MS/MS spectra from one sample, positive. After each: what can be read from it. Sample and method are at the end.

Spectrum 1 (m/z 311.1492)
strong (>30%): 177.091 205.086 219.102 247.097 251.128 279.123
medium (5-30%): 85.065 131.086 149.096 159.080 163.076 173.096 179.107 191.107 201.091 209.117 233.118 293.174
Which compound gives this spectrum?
Composition C16H23O6+; not identified further. Elutes at 463 s.
Peak formulas, by exact mass: 85.065 C5H9O+; 131.086 C10H11+; 149.096 C10H13O+; 159.080 C11H11O+; 163.076 C10H11O2+; 173.096 C12H13O+; 177.091 C11H13O2+; 179.107 C11H15O2+; 191.107 C12H15O2+; 201.091 C13H13O2+; 205.086 C12H13O3+; 209.117 C12H17O3+; 219.102 C13H15O3+ loss of C3H8O3; 233.118 C14H17O3+ loss of C2H6O3; 247.097 C14H15O4+ loss of C2H8O2; 251.128 C14H19O4+ loss of C2H4O2; 279.123 C15H19O5+ loss of CH4O

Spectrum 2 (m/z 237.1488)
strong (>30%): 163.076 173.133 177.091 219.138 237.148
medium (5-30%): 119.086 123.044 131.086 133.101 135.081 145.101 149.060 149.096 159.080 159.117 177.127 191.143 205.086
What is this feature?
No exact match. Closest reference: Walleminone, C=C1CC(O)C(O)C(C)C(=O)CC2C1CC2(C)C ([M+H-H2O]+ 235.1693), shifted by +1.9793 (+O -CH2). Ion formula C14H21O3+. Treat the relationship as a lead only. Elutes at 464 s.
Peak formulas, by exact mass: 119.086 C9H11+; 123.044 C7H7O2+; 131.086 C10H11+; 133.101 C10H13+; 135.081 C9H11O+; 145.101 C11H13+ loss of C3H8O3; 149.060 C9H9O2+ loss of C5H12O; 149.096 C10H13O+ loss of C4H8O2; 159.080 C11H11O+ loss of C3H10O2; 159.117 C12H15+ loss of C2H6O3; 163.076 C10H11O2+ loss of C4H10O; 173.133 C13H17+ loss of CH2O2 + H2O; 177.091 C11H13O2+ loss of C3H8O; 177.127 C12H17O+ loss of C2H4O2; 191.143 C13H19O+ loss of CH2O2; 219.138 C14H19O2+ loss of H2O; 237.148 C14H21O3+ precursor

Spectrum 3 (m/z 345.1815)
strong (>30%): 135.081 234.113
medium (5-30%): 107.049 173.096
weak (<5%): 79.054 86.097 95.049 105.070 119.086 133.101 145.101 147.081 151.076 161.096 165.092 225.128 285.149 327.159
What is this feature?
Composition C19H25N2O4+; not identified further. Elutes at 480 s.
Peak formulas, by exact mass: 107.049 C7H7O+; 135.081 C9H11O+; 161.096 C11H13O+; 173.096 C12H13O+; 234.113 C13H16NO3+

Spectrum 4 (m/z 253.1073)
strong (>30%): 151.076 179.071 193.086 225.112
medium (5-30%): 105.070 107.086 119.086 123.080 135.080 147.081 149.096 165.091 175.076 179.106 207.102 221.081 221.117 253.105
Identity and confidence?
Composition C13H17O5+; not identified further. Elutes at 481 s.
Peak formulas, by exact mass: 105.070 C8H9+; 107.086 C8H11+; 119.086 C9H11+; 123.080 C8H11O+; 135.080 C9H11O+; 147.081 C10H11O+; 149.096 C10H13O+; 151.076 C9H11O2+; 165.091 C10H13O2+ loss of C3H4O3; 175.076 C11H11O2+ loss of C2H6O3; 179.071 C10H11O3+ loss of C3H6O2; 193.086 C11H13O3+ loss of C2H4O2; 207.102 C12H15O3+ loss of CH2O2; 221.081 C12H13O4+ loss of CH4O; 225.112 C12H17O4+ loss of CO; 253.105 C13H17O5+ precursor

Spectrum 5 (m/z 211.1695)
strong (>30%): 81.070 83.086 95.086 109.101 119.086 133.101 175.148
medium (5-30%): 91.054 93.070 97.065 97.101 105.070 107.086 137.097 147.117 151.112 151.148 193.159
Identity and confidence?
Composition C13H23O2+; not identified further. Elutes at 483 s.
Peak formulas, by exact mass: 81.070 C6H9+; 83.086 C6H11+; 91.054 C7H7+; 93.070 C7H9+; 95.086 C7H11+; 97.065 C6H9O+; 97.101 C7H13+; 105.070 C8H9+; 107.086 C8H11+; 109.101 C8H13+; 133.101 C10H13+ loss of C3H10O2; 137.097 C9H13O+ loss of C4H10O; 147.117 C11H15+ loss of C2H8O2; 151.112 C10H15O+ loss of C3H8O; 151.148 C11H19+ loss of C2H4O2; 175.148 C13H19+ loss of 2 H2O; 193.159 C13H21O+ loss of H2O

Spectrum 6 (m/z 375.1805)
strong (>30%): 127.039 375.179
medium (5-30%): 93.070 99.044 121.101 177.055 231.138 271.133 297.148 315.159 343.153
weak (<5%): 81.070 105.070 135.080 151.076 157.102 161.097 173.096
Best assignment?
Composition C21H27O6+; not identified further. Elutes at 484 s.
Peak formulas, by exact mass: 81.070 C6H9+; 93.070 C7H9+; 99.044 C5H7O2+; 105.070 C8H9+; 121.101 C9H13+; 127.039 C6H7O3+; 135.080 C9H11O+; 151.076 C9H11O2+; 157.102 C12H13+; 161.097 C11H13O+; 173.096 C12H13O+; 177.055 C10H9O3+; 231.138 C15H19O2+; 271.133 C17H19O3+; 297.148 C19H21O3+ loss of C2H6O3; 315.159 C19H23O4+ loss of C2H4O2; 343.153 C20H23O5+ loss of CH4O; 375.179 C21H27O6+ precursor

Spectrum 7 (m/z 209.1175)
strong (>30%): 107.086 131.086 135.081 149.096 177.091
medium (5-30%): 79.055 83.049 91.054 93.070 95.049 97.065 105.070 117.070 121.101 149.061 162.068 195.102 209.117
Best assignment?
Composition C12H17O3+; not identified further. Elutes at 486 s.
Peak formulas, by exact mass: 79.055 C6H7+; 83.049 C5H7O+; 91.054 C7H7+; 93.070 C7H9+; 95.049 C6H7O+; 97.065 C6H9O+; 105.070 C8H9+; 107.086 C8H11+; 117.070 C9H9+ loss of C3H8O3; 121.101 C9H13+ loss of C3H4O3; 131.086 C10H11+ loss of C2H6O3; 135.081 C9H11O+ loss of C3H6O2; 149.061 C9H9O2+ loss of C3H8O; 149.096 C10H13O+ loss of C2H4O2; 177.091 C11H13O2+ loss of CH4O; 195.102 C11H15O3+ loss of CH2; 209.117 C12H17O3+ precursor

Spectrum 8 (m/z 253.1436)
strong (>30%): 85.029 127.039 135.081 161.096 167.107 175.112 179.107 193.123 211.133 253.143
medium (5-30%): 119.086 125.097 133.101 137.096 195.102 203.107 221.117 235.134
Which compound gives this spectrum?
Composition C14H21O4+; not identified further. Elutes at 494 s.
Peak formulas, by exact mass: 85.029 C4H5O2+; 119.086 C9H11+; 125.097 C8H13O+; 127.039 C6H7O3+; 133.101 C10H13+; 135.081 C9H11O+; 137.096 C9H13O+; 161.096 C11H13O+ loss of C3H8O3; 167.107 C10H15O2+ loss of C4H6O2; 175.112 C12H15O+ loss of C2H6O3; 179.107 C11H15O2+ loss of C3H6O2; 193.123 C12H17O2+ loss of C2H4O2; 195.102 C11H15O3+ loss of C3H6O; 203.107 C13H15O2+ loss of CH6O2; 211.133 C12H19O3+ loss of C2H2O; 221.117 C13H17O3+ loss of CH4O; 235.134 C14H19O3+ loss of H2O; 253.143 C14H21O4+ precursor

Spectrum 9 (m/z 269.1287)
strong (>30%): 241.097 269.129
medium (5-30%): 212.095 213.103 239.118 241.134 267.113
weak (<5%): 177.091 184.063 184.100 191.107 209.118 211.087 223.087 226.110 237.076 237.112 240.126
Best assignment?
C16H17N2O2+; most likely C16H16N2O2 as [M+H]+. No structure assigned. Elutes at 499 s.
Peak formulas, by exact mass: 177.091 C11H13O2+ loss of C5H4N2; 191.107 C12H15O2+ loss of C4H2N2; 211.087 C13H11N2O+ loss of C3H6O; 212.095 C13H12N2O+•; 213.103 C13H13N2O+ loss of C3H4O; 223.087 C14H11N2O+ loss of C2H6O; 239.118 C15H15N2O+ loss of CH2O; 241.097 C14H13N2O2+ loss of C2H4; 241.134 C15H17N2O+ loss of CO; 269.129 C16H17N2O2+ precursor

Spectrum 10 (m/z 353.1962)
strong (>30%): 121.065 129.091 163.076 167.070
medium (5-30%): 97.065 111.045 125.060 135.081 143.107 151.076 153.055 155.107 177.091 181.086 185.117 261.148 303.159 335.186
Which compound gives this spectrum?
Composition C19H29O6+; not identified further. Elutes at 501 s.
Peak formulas, by exact mass: 97.065 C6H9O+; 111.045 C6H7O2+; 121.065 C8H9O+; 125.060 C7H9O2+; 129.091 C7H13O2+; 135.081 C9H11O+; 143.107 C8H15O2+; 151.076 C9H11O2+; 153.055 C8H9O3+; 155.107 C9H15O2+; 163.076 C10H11O2+; 167.070 C9H11O3+; 177.091 C11H13O2+; 181.086 C10H13O3+; 185.117 C10H17O3+; 261.148 C16H21O3+ loss of C3H8O3; 303.159 C18H23O4+ loss of CH6O2; 335.186 C19H27O5+ loss of H2O

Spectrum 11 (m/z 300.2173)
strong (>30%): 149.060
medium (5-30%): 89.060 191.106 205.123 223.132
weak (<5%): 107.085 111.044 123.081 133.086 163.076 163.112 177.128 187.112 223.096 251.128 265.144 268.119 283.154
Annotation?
C16H30NO4+; most likely C16H26O4 as [M+NH4]+. No structure assigned. Elutes at 502 s.
Peak formulas, by exact mass: 149.060 C9H9O2+; 163.076 C10H11O2+; 163.112 C11H15O+; 187.112 C13H15O+; 205.123 C13H17O2+ loss of C3H13NO2; 223.132 C13H19O3+ loss of C3H11NO

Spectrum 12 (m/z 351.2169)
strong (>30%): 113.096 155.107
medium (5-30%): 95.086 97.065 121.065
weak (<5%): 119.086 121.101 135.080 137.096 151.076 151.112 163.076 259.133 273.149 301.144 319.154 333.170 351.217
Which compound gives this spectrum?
Composition C20H31O5+; not identified further. Elutes at 503 s.
Peak formulas, by exact mass: 95.086 C7H11+; 97.065 C6H9O+; 113.096 C7H13O+; 121.065 C8H9O+; 155.107 C9H15O2+; 351.217 C20H31O5+ precursor

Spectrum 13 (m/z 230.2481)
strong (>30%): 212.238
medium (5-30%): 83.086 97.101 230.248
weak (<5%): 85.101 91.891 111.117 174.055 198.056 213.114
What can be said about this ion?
C14H32NO+; most likely C14H31NO as [M+H]+. No structure assigned. Elutes at 508 s.
Peak formulas, by exact mass: 83.086 C6H11+; 97.101 C7H13+; 212.238 C14H30N+ loss of H2O; 230.248 C14H32NO+ precursor

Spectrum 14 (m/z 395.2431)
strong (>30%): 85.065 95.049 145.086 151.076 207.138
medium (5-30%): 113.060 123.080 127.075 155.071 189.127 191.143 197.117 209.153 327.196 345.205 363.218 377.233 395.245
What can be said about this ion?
Composition C22H35O6+; not identified further. Elutes at 512 s.
Peak formulas, by exact mass: 85.065 C5H9O+; 95.049 C6H7O+; 113.060 C6H9O2+; 123.080 C8H11O+; 127.075 C7H11O2+; 145.086 C7H13O3+; 151.076 C9H11O2+; 155.071 C8H11O3+; 189.127 C13H17O+; 191.143 C13H19O+; 197.117 C11H17O3+; 207.138 C13H19O2+; 327.196 C21H27O3+ loss of CH8O3; 345.205 C21H29O4+ loss of CH6O2; 363.218 C21H31O5+ loss of CH4O; 377.233 C22H33O5+ loss of H2O; 395.245 C22H35O6+ precursor

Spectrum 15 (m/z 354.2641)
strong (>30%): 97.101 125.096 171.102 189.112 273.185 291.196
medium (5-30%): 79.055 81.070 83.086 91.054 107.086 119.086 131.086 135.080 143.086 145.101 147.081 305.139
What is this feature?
Composition C20H36NO4+; not identified further. Elutes at 513 s.
Peak formulas, by exact mass: 79.055 C6H7+; 81.070 C6H9+; 83.086 C6H11+; 91.054 C7H7+; 97.101 C7H13+; 107.086 C8H11+; 119.086 C9H11+; 125.096 C8H13O+; 131.086 C10H11+; 135.080 C9H11O+; 143.086 C11H11+; 145.101 C11H13+; 147.081 C10H11O+; 171.102 C9H15O3+; 189.112 C9H17O4+; 273.185 C18H25O2+ loss of C2H11NO2; 291.196 C18H27O3+ loss of C2H9NO

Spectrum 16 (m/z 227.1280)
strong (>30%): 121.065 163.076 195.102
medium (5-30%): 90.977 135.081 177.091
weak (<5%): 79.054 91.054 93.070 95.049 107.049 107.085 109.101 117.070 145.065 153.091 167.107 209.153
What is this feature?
C12H19O4+; most likely C12H18O4 as [M+H]+. No structure assigned. Elutes at 515 s.
Peak formulas, by exact mass: 121.065 C8H9O+; 135.081 C9H11O+ loss of C3H8O3; 163.076 C10H11O2+ loss of C2H8O2; 177.091 C11H13O2+ loss of CH6O2; 195.102 C11H15O3+ loss of CH4O

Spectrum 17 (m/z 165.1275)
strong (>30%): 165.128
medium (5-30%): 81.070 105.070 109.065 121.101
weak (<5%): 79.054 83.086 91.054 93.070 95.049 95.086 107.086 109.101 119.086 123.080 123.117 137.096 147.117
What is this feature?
Composition C11H17O+; not identified further. Elutes at 520 s.
Peak formulas, by exact mass: 79.054 C6H7+ loss of C5H10O; 81.070 C6H9+ loss of C5H8O; 83.086 C6H11+ loss of C5H6O; 91.054 C7H7+ loss of C4H10O; 93.070 C7H9+ loss of C4H8O; 95.049 C6H7O+ loss of C5H10; 95.086 C7H11+ loss of C4H6O; 105.070 C8H9+ loss of C3H8O; 107.086 C8H11+ loss of C3H6O; 109.065 C7H9O+ loss of C4H8; 109.101 C8H13+ loss of C3H4O; 119.086 C9H11+ loss of C2H6O; 121.101 C9H13+ loss of C2H4O; 123.080 C8H11O+ loss of C3H6; 123.117 C9H15+ loss of C2H2O; 137.096 C9H13O+ loss of C2H4; 147.117 C11H15+ loss of H2O; 165.128 C11H17O+ precursor

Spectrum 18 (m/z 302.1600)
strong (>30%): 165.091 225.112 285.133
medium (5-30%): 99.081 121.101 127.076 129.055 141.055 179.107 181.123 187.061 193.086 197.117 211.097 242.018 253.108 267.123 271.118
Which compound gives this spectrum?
C14H24NO6+; most likely C14H20O6 as [M+NH4]+. No structure assigned. Elutes at 531 s.
Peak formulas, by exact mass: 99.081 C6H11O+; 121.101 C9H13+; 127.076 C7H11O2+; 129.055 C6H9O3+; 141.055 C7H9O3+; 165.091 C10H13O2+; 179.107 C11H15O2+; 181.123 C11H17O2+; 187.061 C8H11O5+; 193.086 C11H13O3+; 197.117 C11H17O3+; 211.097 C11H15O4+ loss of C3H9NO2; 225.112 C12H17O4+ loss of C2H7NO2; 253.108 C13H17O5+ loss of CH7NO; 267.123 C14H19O5+ loss of H2O + NH3; 271.118 C13H19O6+ loss of CH5N; 285.133 C14H21O6+ loss of NH3

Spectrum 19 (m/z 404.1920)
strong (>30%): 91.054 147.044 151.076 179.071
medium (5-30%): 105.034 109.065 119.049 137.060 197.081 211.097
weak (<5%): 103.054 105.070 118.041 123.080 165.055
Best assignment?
C18H30NO9+; most likely C18H26O9 as [M+NH4]+. No structure assigned. Elutes at 533 s.
Peak formulas, by exact mass: 91.054 C7H7+; 105.034 C7H5O+; 109.065 C7H9O+; 119.049 C8H7O+; 137.060 C8H9O2+; 147.044 C9H7O2+; 151.076 C9H11O2+; 179.071 C10H11O3+; 197.081 C10H13O4+; 211.097 C11H15O4+

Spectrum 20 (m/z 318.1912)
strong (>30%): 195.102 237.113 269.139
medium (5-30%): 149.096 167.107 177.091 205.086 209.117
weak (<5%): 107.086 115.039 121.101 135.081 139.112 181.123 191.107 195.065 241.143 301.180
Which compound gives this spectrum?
C15H28NO6+; most likely C15H24O6 as [M+NH4]+. No structure assigned. Elutes at 538 s.
Peak formulas, by exact mass: 149.096 C10H13O+; 167.107 C10H15O2+; 205.086 C12H13O3+; 209.117 C12H17O3+; 237.113 C13H17O4+ loss of C2H11NO2; 269.139 C14H21O5+ loss of CH7NO

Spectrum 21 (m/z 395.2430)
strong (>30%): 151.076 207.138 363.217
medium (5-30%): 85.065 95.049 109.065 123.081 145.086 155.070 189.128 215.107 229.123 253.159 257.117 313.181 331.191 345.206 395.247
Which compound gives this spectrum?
Composition C22H35O6+; not identified further. Elutes at 542 s.
Peak formulas, by exact mass: 85.065 C5H9O+; 95.049 C6H7O+; 109.065 C7H9O+; 123.081 C8H11O+; 145.086 C7H13O3+; 151.076 C9H11O2+; 155.070 C8H11O3+; 189.128 C13H17O+; 207.138 C13H19O2+; 215.107 C14H15O2+; 313.181 C20H25O3+ loss of C2H10O3; 331.191 C20H27O4+ loss of C2H8O2; 345.206 C21H29O4+ loss of CH6O2; 363.217 C21H31O5+ loss of CH4O; 395.247 C22H35O6+ precursor

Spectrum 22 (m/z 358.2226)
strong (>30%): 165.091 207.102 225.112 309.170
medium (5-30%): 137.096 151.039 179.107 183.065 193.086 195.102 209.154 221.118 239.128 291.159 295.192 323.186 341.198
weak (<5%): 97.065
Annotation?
C18H32NO6+; most likely C18H28O6 as [M+NH4]+. No structure assigned. Elutes at 555 s.
Peak formulas, by exact mass: 97.065 C6H9O+; 137.096 C9H13O+; 151.039 C8H7O3+; 165.091 C10H13O2+; 179.107 C11H15O2+; 183.065 C9H11O4+; 193.086 C11H13O3+; 195.102 C11H15O3+; 209.154 C13H21O2+; 225.112 C12H17O4+; 239.128 C13H19O4+; 291.159 C17H23O4+ loss of CH9NO2; 295.192 C17H27O4+ loss of CH5NO2; 309.170 C17H25O5+ loss of CH7NO; 323.186 C18H27O5+ loss of H2O + NH3

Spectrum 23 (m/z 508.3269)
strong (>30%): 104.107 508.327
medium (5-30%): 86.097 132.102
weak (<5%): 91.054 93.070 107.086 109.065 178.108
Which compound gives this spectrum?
Composition C28H46NO7+; not identified further. Elutes at 556 s.
Peak formulas, by exact mass: 86.097 C5H12N+; 104.107 C5H14NO+; 132.102 C6H14NO2+; 508.327 C28H46NO7+ precursor

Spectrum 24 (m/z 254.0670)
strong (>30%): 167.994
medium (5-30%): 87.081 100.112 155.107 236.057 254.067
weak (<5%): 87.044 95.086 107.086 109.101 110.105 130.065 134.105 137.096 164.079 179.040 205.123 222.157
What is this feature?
C12H16NOS2+; most likely C12H15NOS2 as [M+H]+. No structure assigned. Class: Benzothiazoles. Elutes at 558 s.
Peak formulas, by exact mass: 87.081 C5H11O+; 167.994 C7H6NS2+ loss of C5H10O; 236.057 C12H14NS2+ loss of H2O; 254.067 C12H16NOS2+ precursor

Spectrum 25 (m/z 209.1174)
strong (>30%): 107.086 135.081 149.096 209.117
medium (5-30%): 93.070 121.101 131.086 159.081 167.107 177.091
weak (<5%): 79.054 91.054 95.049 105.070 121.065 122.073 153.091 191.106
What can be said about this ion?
Composition C12H17O3+; not identified further. Elutes at 558 s.
Peak formulas, by exact mass: 93.070 C7H9+; 107.086 C8H11+; 121.065 C8H9O+ loss of C4H8O2; 121.101 C9H13+ loss of C3H4O3; 131.086 C10H11+ loss of C2H6O3; 135.081 C9H11O+ loss of C3H6O2; 149.096 C10H13O+ loss of C2H4O2; 159.081 C11H11O+ loss of CH6O2; 167.107 C10H15O2+ loss of C2H2O; 177.091 C11H13O2+ loss of CH4O; 209.117 C12H17O3+ precursor

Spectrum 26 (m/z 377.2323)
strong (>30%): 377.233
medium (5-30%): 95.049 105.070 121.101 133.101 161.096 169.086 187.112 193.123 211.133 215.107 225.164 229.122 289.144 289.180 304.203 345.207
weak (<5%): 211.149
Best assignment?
Composition C22H33O5+; not identified further. Elutes at 570 s.
Peak formulas, by exact mass: 95.049 C6H7O+; 105.070 C8H9+; 121.101 C9H13+; 133.101 C10H13+; 161.096 C11H13O+; 169.086 C9H13O3+; 187.112 C13H15O+; 193.123 C12H17O2+; 211.133 C12H19O3+; 211.149 C16H19+; 215.107 C14H15O2+; 225.164 C17H21+; 229.122 C15H17O2+; 289.144 C17H21O4+ loss of C5H12O; 289.180 C18H25O3+ loss of C4H8O2; 304.203 C19H28O3+•; 345.207 C21H29O4+ loss of CH4O; 377.233 C22H33O5+ precursor

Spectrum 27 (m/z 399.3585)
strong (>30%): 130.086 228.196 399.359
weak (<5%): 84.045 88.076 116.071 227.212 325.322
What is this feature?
C23H47N2O3+; most likely C23H46N2O3 as [M+H]+. No structure assigned. Class: Carboxylic acids and derivatives. Elutes at 578 s.
Peak formulas, by exact mass: 116.071 C5H10NO2+; 130.086 C6H12NO2+; 228.196 C13H26NO2+; 399.359 C23H47N2O3+ precursor

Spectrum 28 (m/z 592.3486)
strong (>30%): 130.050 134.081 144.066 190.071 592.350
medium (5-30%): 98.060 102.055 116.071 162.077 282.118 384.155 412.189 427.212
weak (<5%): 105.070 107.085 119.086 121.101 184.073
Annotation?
The ion is best explained as C32H50NO9+. Elutes at 584 s.
Peak formulas, by exact mass: 98.060 C5H8NO+; 102.055 C4H8NO2+; 105.070 C8H9+; 107.085 C8H11+; 116.071 C5H10NO2+; 119.086 C9H11+; 130.050 C5H8NO3+; 134.081 C5H12NO3+; 144.066 C6H10NO3+; 162.077 C6H12NO4+; 190.071 C7H12NO5+; 282.118 C10H20NO8+; 592.350 C32H50NO9+ precursor

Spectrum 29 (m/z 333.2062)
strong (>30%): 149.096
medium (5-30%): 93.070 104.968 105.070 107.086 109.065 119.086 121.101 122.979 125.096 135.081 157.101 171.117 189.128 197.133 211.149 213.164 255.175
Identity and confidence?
Unknown. Elutes at 585 s.

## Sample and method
Source given for the study: Ocean Environmental Samples
MS platform: Q Exactive
Method: Q Exactive
Project: 220420 EcoHABMBARI0421 EnvMetabOrbi
Accession: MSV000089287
